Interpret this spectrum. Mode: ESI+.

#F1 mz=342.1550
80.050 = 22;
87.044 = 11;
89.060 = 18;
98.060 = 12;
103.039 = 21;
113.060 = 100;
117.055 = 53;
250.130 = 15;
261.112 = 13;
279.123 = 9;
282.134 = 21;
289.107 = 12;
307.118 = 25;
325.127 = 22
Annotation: Ion formula C16H24NO7+; adduct and structure open. (p = 0.99). tR 3.8 min.
Peak formulas, by exact mass: 307.118 C16H19O6+ loss of H2O + NH3; 289.107 C16H17O5+ loss of 2 H2O + NH3; 282.134 C14H20NO5+ loss of C2H4O2; 279.123 C15H19O5+ loss of CH5NO2; 261.112 C15H17O4+ loss of CH7NO3; 117.055 C5H9O3+; 113.060 C6H9O2+; 103.039 C4H7O3+; 89.060 C4H9O2+; 87.044 C4H7O2+

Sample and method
Source given for the study: Ocean Environmental Samples
Mass spectrometer: Q Exactive
Method: Q Exactive
Study: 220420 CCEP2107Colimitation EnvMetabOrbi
